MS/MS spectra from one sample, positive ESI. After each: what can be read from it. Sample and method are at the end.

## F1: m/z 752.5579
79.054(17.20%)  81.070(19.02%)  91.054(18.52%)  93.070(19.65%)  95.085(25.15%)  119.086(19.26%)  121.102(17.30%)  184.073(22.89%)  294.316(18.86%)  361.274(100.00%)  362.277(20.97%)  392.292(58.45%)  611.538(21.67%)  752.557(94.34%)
Composition C43H79NO7P+; not identified further. tR 1106 s.

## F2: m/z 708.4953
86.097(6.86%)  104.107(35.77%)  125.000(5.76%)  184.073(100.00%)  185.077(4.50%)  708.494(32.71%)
Peaks explained: 125.000 C2H6O4P+, 104.107 C5H14NO+, 86.097 C5H12N+. [M+H]+ of PC O-32:6, C40H70NO7P (rule-based lipid annotation). tR 1106 s.

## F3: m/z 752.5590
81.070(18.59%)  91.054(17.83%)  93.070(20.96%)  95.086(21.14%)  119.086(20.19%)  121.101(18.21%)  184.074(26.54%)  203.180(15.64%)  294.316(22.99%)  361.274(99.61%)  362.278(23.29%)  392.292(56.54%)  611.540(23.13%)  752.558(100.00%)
Composition C43H79NO7P+; not identified further. Likely class: Glycerophospholipids. tR 1107 s.

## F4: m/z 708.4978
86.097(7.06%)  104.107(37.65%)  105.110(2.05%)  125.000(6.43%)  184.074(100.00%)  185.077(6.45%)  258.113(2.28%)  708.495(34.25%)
Assigned ions: 125.000 C2H6O4P+, 104.107 C5H14NO+, 86.097 C5H12N+. [M+H]+ of PC O-32:6, C40H70NO7P (rule-based lipid annotation). Sum composition; the individual chains are not resolved. tR 1108 s.

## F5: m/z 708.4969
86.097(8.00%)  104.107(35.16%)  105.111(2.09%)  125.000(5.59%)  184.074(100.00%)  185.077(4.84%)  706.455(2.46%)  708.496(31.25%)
Main product ions: 125.000 C2H6O4P+, 104.107 C5H14NO+, 86.097 C5H12N+. Level 3: PC O-32:6 | C40H70NO7P | [M+H]+. Only the total of carbons and double bonds is known. tR 1109 s.

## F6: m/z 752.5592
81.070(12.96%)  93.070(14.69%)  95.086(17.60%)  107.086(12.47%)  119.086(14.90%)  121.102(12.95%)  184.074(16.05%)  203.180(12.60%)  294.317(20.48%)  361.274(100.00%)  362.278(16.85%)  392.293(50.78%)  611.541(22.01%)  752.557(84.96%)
Composition C43H79NO7P+; not identified further. Likely class: Glycerophospholipids. tR 1120 s.

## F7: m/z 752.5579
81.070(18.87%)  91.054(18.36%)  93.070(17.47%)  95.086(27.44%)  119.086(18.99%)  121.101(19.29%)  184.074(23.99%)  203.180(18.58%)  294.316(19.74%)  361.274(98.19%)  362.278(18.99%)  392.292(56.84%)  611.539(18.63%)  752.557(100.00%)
Composition C43H79NO7P+; not identified further. Likely class: Glycerophospholipids. tR 1121 s.

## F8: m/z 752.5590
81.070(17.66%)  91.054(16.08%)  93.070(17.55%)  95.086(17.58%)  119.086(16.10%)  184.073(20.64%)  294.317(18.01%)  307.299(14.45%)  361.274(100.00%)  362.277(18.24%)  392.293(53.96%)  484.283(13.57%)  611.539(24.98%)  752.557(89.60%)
Main product ions: 611.539 C41H71O3+, 361.274 C23H37O3+. Composition C43H79NO7P+; not identified further. Likely class: Glycerophospholipids. tR 1123 s.

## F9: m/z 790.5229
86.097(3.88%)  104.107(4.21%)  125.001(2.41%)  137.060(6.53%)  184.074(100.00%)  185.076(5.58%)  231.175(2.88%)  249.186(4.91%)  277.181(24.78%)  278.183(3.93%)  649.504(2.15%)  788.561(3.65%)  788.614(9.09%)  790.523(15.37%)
Not annotated. tR 1126 s.

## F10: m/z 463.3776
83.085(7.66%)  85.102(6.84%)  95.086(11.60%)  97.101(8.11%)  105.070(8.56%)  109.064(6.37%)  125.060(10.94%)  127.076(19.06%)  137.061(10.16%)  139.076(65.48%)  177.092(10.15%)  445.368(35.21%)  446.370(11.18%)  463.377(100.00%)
Composition C29H51O4+; not identified further. tR 1131 s.

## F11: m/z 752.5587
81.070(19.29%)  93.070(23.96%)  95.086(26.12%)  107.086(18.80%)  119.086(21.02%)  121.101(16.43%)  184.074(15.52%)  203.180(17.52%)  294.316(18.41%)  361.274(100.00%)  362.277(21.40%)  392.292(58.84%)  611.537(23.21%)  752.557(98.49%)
Composition C43H79NO7P+; not identified further. Likely class: Glycerophospholipids. tR 1135 s.

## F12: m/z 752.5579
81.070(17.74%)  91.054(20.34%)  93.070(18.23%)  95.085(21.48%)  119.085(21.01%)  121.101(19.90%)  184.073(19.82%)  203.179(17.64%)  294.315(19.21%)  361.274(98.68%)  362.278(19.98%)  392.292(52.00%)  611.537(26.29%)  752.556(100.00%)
Composition C43H79NO7P+; not identified further. Likely class: Glycerophospholipids. tR 1137 s.

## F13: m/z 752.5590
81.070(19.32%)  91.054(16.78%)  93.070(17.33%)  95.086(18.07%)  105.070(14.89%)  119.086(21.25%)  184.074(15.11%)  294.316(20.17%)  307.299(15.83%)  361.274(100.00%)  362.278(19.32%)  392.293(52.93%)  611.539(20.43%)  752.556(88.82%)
Assigned ions: 361.274 C23H37O3+, 119.086 C9H11+. Composition C43H79NO7P+; not identified further. tR 1138 s.

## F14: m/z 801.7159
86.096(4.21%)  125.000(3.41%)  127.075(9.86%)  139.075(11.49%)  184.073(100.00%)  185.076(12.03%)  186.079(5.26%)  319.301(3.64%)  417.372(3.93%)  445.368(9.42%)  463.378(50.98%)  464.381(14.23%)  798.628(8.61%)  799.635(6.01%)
No confident match or formula. tR 1141 s.

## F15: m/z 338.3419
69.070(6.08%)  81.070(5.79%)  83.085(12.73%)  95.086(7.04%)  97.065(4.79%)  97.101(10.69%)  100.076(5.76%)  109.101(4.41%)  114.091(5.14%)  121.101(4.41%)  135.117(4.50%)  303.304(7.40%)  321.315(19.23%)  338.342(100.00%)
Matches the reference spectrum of FA 22:1 amide: C22H43NO, ion [M+H]+. (fatty acid amide). tR 1144 s.

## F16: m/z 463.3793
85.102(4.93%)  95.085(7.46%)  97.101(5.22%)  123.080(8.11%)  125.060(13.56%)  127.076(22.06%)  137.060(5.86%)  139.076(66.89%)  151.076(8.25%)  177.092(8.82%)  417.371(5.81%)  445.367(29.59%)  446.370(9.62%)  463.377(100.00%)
Peaks explained: 445.367 C29H49O3+, 177.092 C11H13O2+, 151.076 C9H11O2+, 139.076 C8H11O2+, 127.076 C7H11O2+, 125.060 C7H9O2+. Composition C29H51O4+; not identified further. tR 1145 s.

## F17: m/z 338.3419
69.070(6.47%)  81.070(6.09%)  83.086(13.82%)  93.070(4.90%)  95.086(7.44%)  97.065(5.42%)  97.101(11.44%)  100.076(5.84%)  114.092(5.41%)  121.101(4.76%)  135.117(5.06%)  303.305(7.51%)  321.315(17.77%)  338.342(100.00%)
Ion C22H44NO+, likely [M+H]+ of C22H43NO; structure open. tR 1146 s.

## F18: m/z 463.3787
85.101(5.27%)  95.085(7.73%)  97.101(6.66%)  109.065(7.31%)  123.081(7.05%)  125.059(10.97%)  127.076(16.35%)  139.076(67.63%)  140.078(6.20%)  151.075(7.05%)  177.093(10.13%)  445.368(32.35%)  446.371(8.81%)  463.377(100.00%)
Fragments: 445.368 C29H49O3+, 139.076 C8H11O2+. Composition C29H51O4+; not identified further. tR 1146 s.

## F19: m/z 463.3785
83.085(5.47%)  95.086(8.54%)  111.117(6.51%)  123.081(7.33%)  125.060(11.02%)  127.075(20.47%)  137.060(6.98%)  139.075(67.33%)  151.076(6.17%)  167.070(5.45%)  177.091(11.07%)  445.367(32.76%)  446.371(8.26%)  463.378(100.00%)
Main product ions: 445.367 C29H49O3+, 139.075 C8H11O2+, 127.075 C7H11O2+. Composition C29H51O4+; not identified further. tR 1147 s.

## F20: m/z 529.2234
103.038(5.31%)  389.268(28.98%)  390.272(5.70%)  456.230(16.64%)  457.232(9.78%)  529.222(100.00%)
Unknown. tR 1148 s.

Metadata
Organism: Orbicella faveolata
Mass spectrometer: impact II
Preparation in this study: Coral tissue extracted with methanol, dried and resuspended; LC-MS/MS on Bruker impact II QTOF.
Time: Winter
Material: coral tissue extract
Health: healthy (SCTLD absent)
Setting: ECA
Project: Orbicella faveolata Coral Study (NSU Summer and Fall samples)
